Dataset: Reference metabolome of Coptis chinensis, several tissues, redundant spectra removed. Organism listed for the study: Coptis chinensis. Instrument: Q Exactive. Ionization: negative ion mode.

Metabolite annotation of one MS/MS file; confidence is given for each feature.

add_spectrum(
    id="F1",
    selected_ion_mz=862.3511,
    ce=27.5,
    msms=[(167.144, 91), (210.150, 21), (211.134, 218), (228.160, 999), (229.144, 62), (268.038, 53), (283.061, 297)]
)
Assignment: Not annotated.

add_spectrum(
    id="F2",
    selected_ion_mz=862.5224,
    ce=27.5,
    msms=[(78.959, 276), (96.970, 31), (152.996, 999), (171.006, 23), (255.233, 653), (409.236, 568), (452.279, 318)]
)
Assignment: No annotation.

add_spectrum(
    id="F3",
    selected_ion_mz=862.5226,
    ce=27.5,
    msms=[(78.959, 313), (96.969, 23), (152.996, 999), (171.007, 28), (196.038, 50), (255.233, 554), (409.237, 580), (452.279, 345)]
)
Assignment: Unknown.

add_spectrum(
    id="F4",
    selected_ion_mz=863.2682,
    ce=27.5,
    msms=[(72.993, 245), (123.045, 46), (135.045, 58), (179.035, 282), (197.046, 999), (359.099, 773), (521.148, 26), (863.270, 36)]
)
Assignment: Unassigned.

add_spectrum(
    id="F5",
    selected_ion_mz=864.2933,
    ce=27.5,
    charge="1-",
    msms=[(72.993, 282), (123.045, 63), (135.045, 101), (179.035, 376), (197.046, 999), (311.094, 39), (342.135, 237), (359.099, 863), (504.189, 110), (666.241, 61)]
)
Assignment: Ion formula C40H50NO20-; adduct and structure open. Class: Tannins.
Fragment ions: 72.993 = C2HO3- | 123.045 = C7H7O2- | 135.045 = C8H7O2- | 179.035 = C9H7O4- | 197.046 = C9H9O5- | 342.135 = C19H20NO5- | 359.099 = C15H19O10- | 504.189 = C25H30NO10- | 666.241 = C31H40NO15- (C9H10O5 lost)

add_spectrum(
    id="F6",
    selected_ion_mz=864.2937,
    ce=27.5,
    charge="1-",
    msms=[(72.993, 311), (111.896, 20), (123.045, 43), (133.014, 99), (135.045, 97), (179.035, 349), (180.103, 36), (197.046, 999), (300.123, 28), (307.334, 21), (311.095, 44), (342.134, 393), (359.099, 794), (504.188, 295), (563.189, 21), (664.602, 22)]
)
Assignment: Ion formula C40H50NO20-; adduct and structure open. Class: Tannins.
Fragment ions: 72.993 = C2HO3- | 123.045 = C7H7O2- | 133.014 = C4H5O5- | 135.045 = C8H7O2- | 179.035 = C9H7O4- | 197.046 = C9H9O5- | 342.134 = C19H20NO5- | 359.099 = C15H19O10- | 504.188 = C25H30NO10-

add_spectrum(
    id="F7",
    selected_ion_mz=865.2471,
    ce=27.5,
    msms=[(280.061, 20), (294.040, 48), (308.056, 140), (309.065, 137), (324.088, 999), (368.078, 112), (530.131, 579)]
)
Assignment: Unassigned.

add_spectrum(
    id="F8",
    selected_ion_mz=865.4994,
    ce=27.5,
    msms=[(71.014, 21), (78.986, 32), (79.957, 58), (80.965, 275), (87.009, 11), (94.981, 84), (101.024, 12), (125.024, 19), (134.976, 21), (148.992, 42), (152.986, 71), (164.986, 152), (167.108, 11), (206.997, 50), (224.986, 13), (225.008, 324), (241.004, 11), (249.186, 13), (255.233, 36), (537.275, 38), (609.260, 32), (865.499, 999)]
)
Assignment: Not annotated.

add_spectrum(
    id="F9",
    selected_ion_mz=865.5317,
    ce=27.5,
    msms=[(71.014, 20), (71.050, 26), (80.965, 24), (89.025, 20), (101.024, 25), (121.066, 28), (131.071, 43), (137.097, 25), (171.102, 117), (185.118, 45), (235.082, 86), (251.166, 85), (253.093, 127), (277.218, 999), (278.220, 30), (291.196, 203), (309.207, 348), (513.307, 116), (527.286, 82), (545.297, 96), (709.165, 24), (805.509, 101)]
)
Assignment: No annotation.

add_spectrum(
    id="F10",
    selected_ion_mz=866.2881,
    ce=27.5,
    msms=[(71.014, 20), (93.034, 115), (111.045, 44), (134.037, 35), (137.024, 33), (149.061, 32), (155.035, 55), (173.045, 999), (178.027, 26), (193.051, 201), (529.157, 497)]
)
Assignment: No annotation.

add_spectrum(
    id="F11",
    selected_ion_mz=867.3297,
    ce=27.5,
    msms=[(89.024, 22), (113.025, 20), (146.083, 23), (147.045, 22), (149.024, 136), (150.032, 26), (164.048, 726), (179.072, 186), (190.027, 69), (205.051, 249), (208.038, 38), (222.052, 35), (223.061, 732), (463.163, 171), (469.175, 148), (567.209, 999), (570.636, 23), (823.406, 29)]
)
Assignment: Not annotated.

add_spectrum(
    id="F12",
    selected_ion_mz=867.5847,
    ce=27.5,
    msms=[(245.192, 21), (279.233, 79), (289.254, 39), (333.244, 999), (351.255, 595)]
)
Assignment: No annotation.

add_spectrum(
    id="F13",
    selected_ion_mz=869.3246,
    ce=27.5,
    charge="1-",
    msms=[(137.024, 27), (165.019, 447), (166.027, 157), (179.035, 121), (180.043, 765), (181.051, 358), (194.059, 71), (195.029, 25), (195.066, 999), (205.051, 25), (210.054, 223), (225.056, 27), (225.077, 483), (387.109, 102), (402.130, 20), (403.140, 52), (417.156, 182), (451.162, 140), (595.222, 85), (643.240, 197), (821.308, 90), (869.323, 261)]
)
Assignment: Ion C44H53O18-, likely [M-H]- of C44H54O18; structure open. Class: Furanoid lignans.
Fragment ions: 165.019 = C8H5O4- | 166.027 = C8H6O4-• | 179.035 = C9H7O4- | 180.043 = C9H8O4-• | 181.051 = C9H9O4- | 195.066 = C10H11O4- | 210.054 = C10H10O5-• | 225.077 = C11H13O5- | 387.109 = C20H19O8- | 403.140 = C21H23O8- | 417.156 = C22H25O8- | 451.162 = C22H27O10- | 643.240 = C33H39O13- | 869.323 = precursor
Ranked candidates for C44H54O18 [M-H]-: COc1cc(C(O)C(CO)Oc2c(OC)cc(C3OCC4C(c5cc(OC)c(OC(CO)C(O)c6cc(OC)c(O)c(OC)c6)c(OC)c5)OCC34)cc2OC)cc(OC)c1O (in silico) 11% | other 89%

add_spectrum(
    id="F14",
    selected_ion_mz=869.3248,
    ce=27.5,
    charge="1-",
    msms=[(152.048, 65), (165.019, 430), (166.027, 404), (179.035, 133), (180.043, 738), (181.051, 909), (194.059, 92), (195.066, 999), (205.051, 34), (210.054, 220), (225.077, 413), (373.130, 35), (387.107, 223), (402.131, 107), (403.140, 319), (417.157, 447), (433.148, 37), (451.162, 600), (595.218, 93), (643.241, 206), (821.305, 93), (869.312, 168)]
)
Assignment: Ion formula C44H53O18-; adduct and structure open. Class: Furanoid lignans.
Fragment ions: 165.019 = C8H5O4- | 166.027 = C8H6O4-• | 179.035 = C9H7O4- | 180.043 = C9H8O4-• | 181.051 = C9H9O4- | 195.066 = C10H11O4- | 210.054 = C10H10O5-• | 225.077 = C11H13O5- | 402.131 = C21H22O8-• | 403.140 = C21H23O8- | 417.157 = C22H25O8- | 451.162 = C22H27O10- | 595.218 = C32H35O11- | 643.241 = C33H39O13- | 821.305 = C43H49O16- (CH4O2 lost)

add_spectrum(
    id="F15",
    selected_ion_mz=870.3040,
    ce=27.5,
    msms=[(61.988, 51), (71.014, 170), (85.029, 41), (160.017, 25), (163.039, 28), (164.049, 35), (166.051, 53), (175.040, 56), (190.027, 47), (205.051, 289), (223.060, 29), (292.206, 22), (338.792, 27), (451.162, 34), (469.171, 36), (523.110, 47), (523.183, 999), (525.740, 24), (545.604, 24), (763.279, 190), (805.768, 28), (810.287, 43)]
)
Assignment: Unknown.

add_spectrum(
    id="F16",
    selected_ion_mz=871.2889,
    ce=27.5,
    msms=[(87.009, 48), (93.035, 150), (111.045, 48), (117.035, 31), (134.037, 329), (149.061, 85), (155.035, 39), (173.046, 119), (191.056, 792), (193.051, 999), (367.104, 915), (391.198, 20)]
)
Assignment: No confident match or formula.

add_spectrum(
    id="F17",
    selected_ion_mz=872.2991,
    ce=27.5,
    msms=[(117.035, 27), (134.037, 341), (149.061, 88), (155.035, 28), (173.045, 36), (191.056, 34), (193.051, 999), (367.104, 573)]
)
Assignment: Unassigned.

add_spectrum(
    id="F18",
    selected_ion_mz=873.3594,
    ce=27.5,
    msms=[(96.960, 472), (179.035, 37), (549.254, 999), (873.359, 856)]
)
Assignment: No confident match or formula.

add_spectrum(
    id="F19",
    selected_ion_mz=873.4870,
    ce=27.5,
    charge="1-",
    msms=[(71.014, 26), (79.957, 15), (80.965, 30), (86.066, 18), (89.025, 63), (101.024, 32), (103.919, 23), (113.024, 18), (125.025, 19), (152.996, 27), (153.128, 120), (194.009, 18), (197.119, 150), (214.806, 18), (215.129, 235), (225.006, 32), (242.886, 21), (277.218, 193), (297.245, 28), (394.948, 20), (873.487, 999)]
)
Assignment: Fragments are those of a sulfoquinovosyldiacylglycerol. Mass fits SQDG 39:9, C48H74O12S, as [M-H]-. Only the total of carbons and double bonds is known.
Fragment ions: 71.014 = C3H3O2- | 80.965 = HO3S- | 89.025 = C3H5O3- | 101.024 = C4H5O3- | 113.024 = C5H5O3- | 125.025 = C6H5O3- | 153.128 = C10H17O- | 197.119 = C11H17O3- | 215.129 = C11H19O4- | 277.218 = C18H29O2- | 873.487 = precursor

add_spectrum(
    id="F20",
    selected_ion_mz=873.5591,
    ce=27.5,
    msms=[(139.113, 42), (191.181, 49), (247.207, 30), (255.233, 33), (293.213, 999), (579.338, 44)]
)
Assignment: No annotation.
